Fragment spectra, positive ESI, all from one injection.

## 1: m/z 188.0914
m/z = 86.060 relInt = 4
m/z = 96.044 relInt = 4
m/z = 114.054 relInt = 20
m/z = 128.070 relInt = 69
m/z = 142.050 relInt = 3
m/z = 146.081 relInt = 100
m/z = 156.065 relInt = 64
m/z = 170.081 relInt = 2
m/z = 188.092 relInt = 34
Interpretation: Composition C8H14NO4+; not identified further. Estimated probability 1.00. It comes off at 158 s.
Peak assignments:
  m/z 96.044 C5H6NO+ loss of C3H8O3
  m/z 114.054 C5H8NO2+ loss of C3H6O2
  m/z 128.070 C6H10NO2+ loss of C2H4O2
  m/z 146.081 C6H12NO3+ loss of C2H2O
  m/z 156.065 C7H10NO3+ loss of CH4O
  m/z 188.092 C8H14NO4+ (precursor)

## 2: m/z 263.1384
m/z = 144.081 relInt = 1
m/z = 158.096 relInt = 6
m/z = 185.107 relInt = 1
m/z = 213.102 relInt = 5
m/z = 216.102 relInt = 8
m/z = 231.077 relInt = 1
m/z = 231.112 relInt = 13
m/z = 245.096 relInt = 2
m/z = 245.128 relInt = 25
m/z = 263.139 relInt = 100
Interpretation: C14H19N2O3+; most likely C14H18N2O3 as [M+H]+. No structure assigned. Estimated probability 0.88. It comes off at 160 s.
Peak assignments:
  m/z 144.081 C10H10N+
  m/z 158.096 C11H12N+
  m/z 185.107 C12H13N2+ loss of C2H6O3
  m/z 213.102 C13H13N2O+ loss of CH6O2
  m/z 216.102 C13H14NO2+ loss of CH5NO
  m/z 231.112 C13H15N2O2+ loss of CH4O
  m/z 245.128 C14H17N2O2+ loss of H2O
  m/z 263.139 C14H19N2O3+ (precursor)

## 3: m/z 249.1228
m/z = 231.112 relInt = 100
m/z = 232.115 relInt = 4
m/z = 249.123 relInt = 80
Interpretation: C13H17N2O3+; most likely C13H16N2O3 as [M+H]+. No structure assigned. Estimated probability 0.90. It comes off at 160 s.
Peak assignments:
  m/z 231.112 C13H15N2O2+ loss of H2O
  m/z 249.123 C13H17N2O3+ (precursor)
Structure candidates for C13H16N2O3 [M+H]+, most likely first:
  COc1ccc(C(O)c2nccn2C)cc1OC, p=0.10
  CCC(C)C1Nc2c(cccc2C(=O)O)NC1=O, p=0.03
  not listed, p=0.87

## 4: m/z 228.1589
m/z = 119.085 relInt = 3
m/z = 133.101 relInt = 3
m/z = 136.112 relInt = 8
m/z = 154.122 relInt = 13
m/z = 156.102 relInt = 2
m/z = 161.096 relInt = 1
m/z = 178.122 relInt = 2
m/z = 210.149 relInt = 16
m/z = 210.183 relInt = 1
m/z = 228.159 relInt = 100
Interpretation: C12H22NO3+; most likely C12H21NO3 as [M+H]+. No structure assigned. Estimated probability 0.91. It comes off at 161 s.
Peak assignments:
  m/z 119.085 C9H11+
  m/z 133.101 C10H13+ loss of C2H9NO3
  m/z 136.112 C9H14N+ loss of C3H8O3
  m/z 154.122 C9H16NO+ loss of C3H6O2
  m/z 156.102 C8H14NO2+ loss of C4H8O
  m/z 161.096 C11H13O+ loss of CH9NO2
  m/z 178.122 C11H16NO+ loss of CH6O2
  m/z 210.149 C12H20NO2+ loss of H2O
  m/z 228.159 C12H22NO3+ (precursor)

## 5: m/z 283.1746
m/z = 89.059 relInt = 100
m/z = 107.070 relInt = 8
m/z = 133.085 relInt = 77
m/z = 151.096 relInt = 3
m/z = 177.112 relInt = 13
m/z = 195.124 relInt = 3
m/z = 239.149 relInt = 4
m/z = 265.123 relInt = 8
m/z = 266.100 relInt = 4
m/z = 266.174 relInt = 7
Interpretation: Hexaethylene glycol, C12H26O7, [M+H]+, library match (level 2). SMILES C(COCCOCCOCCOCCO)OCCO. It comes off at 157 s.
Peak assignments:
  m/z 89.059 C4H9O2+ (piece *CCOCCO)
  m/z 133.085 C6H13O3+ (piece *CCOCCOCCO)
  m/z 151.096 C6H15O4+ (piece *OCCOCCOCCO)
  m/z 177.112 C8H17O4+ (piece *CCOCCOCCOCCO)

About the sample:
Instrument: Q Exactive
Run details: run type: standard
Title: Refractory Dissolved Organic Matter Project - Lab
Tags: dissolved organic matter
